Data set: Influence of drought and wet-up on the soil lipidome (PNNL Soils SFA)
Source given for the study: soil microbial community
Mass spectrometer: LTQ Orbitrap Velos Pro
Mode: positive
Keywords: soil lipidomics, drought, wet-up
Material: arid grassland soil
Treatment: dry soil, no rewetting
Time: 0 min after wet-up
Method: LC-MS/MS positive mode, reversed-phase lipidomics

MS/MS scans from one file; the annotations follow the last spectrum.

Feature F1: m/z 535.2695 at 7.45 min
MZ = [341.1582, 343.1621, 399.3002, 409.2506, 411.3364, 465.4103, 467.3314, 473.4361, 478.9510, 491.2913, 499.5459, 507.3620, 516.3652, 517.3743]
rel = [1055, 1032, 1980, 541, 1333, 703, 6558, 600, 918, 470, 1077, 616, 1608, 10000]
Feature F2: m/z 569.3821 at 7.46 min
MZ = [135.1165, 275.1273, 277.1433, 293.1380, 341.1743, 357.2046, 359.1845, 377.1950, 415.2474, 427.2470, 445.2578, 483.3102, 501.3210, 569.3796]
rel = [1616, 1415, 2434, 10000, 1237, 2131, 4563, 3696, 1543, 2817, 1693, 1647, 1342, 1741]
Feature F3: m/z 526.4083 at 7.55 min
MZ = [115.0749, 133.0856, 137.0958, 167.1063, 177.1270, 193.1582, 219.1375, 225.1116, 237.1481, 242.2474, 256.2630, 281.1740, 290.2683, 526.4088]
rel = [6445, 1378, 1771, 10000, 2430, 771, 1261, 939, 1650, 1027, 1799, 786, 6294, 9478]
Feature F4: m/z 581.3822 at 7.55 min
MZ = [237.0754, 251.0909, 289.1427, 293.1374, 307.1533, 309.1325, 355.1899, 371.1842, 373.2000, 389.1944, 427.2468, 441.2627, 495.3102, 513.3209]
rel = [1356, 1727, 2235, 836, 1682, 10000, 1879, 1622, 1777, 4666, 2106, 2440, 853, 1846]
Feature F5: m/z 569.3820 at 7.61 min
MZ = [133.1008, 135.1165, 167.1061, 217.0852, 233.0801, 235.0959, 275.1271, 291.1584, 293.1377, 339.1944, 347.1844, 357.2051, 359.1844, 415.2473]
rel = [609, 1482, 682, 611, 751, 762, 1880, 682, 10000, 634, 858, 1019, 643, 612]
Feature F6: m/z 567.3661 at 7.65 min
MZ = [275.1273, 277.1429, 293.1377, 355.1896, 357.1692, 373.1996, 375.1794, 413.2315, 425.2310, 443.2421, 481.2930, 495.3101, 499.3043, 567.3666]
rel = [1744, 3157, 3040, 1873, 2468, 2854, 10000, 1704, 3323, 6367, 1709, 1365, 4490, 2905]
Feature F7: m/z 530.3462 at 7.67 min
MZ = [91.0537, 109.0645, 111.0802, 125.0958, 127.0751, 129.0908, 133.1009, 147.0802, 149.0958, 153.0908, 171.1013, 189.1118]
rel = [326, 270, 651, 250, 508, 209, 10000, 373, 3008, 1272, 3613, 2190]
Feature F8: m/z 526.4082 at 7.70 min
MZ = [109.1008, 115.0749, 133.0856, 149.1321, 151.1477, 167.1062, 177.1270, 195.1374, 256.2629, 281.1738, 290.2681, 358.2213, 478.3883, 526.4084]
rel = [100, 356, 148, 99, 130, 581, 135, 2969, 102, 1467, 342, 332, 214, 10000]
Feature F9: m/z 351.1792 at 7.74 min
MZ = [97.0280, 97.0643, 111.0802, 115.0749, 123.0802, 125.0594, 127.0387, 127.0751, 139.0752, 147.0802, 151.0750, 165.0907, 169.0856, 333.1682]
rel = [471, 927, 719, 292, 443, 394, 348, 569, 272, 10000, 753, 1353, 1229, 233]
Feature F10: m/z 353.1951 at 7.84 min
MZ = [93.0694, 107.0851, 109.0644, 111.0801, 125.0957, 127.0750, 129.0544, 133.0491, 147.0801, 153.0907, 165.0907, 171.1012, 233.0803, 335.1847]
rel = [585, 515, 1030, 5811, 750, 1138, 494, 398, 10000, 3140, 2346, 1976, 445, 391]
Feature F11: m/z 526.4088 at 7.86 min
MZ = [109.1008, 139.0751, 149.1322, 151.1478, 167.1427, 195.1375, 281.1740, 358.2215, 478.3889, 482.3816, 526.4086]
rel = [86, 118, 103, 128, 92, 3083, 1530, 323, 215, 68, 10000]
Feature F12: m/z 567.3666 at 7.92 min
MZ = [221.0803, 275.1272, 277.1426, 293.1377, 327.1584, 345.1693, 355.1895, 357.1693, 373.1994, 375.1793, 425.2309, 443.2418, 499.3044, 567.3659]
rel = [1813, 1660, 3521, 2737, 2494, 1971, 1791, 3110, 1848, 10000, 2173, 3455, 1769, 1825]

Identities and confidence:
F1 (535.2695): No confident match or formula.
F2 (569.3821): Ion C35H53O6+, likely [M+H]+ of C35H52O6; structure open.
Annotated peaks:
  569.3796: precursor
  501.3210: C30H45O6+ (C5H8 lost)
  483.3102: C30H43O5+ (C5H10O lost)
  445.2578: C26H37O6+
  427.2470: C26H35O5+
  415.2474: C25H35O5+
  377.1950: C21H29O6+
  359.1845: C21H27O5+
  357.2046: C22H29O4+
  341.1743: C21H25O4+
  293.1380: C16H21O5+
  277.1433: C16H21O4+
  275.1273: C16H19O4+
  135.1165: C10H15+
F3 (526.4083): Tentative composition C30H56NO6+.
Annotated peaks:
  526.4088: precursor
  290.2683: C16H36NO3+
  281.1740: C16H25O4+
  256.2630: C16H34NO+
  242.2474: C15H32NO+
  237.1481: C14H21O3+
  225.1116: C12H17O4+
  219.1375: C14H19O2+
  193.1582: C13H21O+
  177.1270: C12H17O+
  167.1063: C10H15O2+
  137.0958: C9H13O+
  115.0749: C6H11O2+
F4 (581.3822): Tentative composition C36H53O6+.
Annotated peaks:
  513.3209: C31H45O6+ (C5H8 lost)
  495.3102: C31H43O5+ (C5H10O lost)
  441.2627: C27H37O5+
  427.2468: C26H35O5+
  389.1944: C22H29O6+
  373.2000: C22H29O5+
  371.1842: C22H27O5+
  355.1899: C22H27O4+
  309.1325: C16H21O6+
  307.1533: C17H23O5+
  293.1374: C16H21O5+
  289.1427: C17H21O4+
  251.0909: C13H15O5+
  237.0754: C12H13O5+
F5 (569.3820): Ion C35H53O6+, likely [M+H]+ of C35H52O6; structure open.
Annotated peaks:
  415.2473: C25H35O5+
  359.1844: C21H27O5+
  357.2051: C22H29O4+
  347.1844: C20H27O5+
  339.1944: C22H27O3+
  293.1377: C16H21O5+
  291.1584: C17H23O4+
  275.1271: C16H19O4+
  235.0959: C13H15O4+
  233.0801: C13H13O4+
  217.0852: C13H13O3+
  167.1061: C10H15O2+
  135.1165: C10H15+
  133.1008: C10H13+
F6 (567.3661): The ion is C35H51O6+.
Annotated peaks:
  567.3666: precursor
  499.3043: C30H43O6+ (C5H8 lost)
  495.3101: C31H43O5+ (C4H8O lost)
  481.2930: C30H41O5+ (C5H10O lost)
  443.2421: C26H35O6+
  425.2310: C26H33O5+
  413.2315: C25H33O5+
  375.1794: C21H27O6+
  373.1996: C22H29O5+
  357.1692: C21H25O5+
  355.1896: C22H27O4+
  293.1377: C16H21O5+
  277.1429: C16H21O4+
  275.1273: C16H19O4+
F7 (530.3462): The ion is C31H48NO6+.
Annotated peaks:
  189.1118: C9H17O4+
  171.1013: C9H15O3+
  153.0908: C9H13O2+
  149.0958: C10H13O+
  133.1009: C10H13+
  127.0751: C7H11O2+
  111.0802: C7H11O+
F8 (526.4082): Tentative composition C30H56NO6+.
Annotated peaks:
  526.4084: precursor
  478.3883: C29H52NO4+ (CH4O2 lost)
  358.2213: C18H32NO6+
  290.2681: C16H36NO3+
  281.1738: C16H25O4+
  195.1374: C12H19O2+
  177.1270: C12H17O+
  167.1062: C10H15O2+
  151.1477: C11H19+
  115.0749: C6H11O2+
F9 (351.1792): The ion is C19H27O6+.
Annotated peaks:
  169.0856: C9H13O3+
  165.0907: C10H13O2+
  151.0750: C9H11O2+
  147.0802: C10H11O+
  127.0751: C7H11O2+
  123.0802: C8H11O+
  111.0802: C7H11O+
  97.0643: C6H9O+
  97.0280: C5H5O2+
F10 (353.1951): The ion is C19H29O6+.
Annotated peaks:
  171.1012: C9H15O3+
  165.0907: C10H13O2+
  153.0907: C9H13O2+
  147.0801: C10H11O+
  129.0544: C6H9O3+
  127.0750: C7H11O2+
  125.0957: C8H13O+
  111.0801: C7H11O+
  109.0644: C7H9O+
  107.0851: C8H11+
  93.0694: C7H9+
F11 (526.4088): Tentative composition C30H56NO6+.
Annotated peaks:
  526.4086: precursor
  478.3889: C29H52NO4+ (CH4O2 lost)
  358.2215: C18H32NO6+
  281.1740: C16H25O4+
  195.1375: C12H19O2+
  151.1478: C11H19+
F12 (567.3666): The ion is C35H51O6+.
Annotated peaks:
  567.3659: precursor
  499.3044: C30H43O6+ (C5H8 lost)
  443.2418: C26H35O6+
  425.2309: C26H33O5+
  375.1793: C21H27O6+
  373.1994: C22H29O5+
  357.1693: C21H25O5+
  355.1895: C22H27O4+
  345.1693: C20H25O5+
  327.1584: C20H23O4+
  293.1377: C16H21O5+
  277.1426: C16H21O4+
  275.1272: C16H19O4+
  221.0803: C12H13O4+
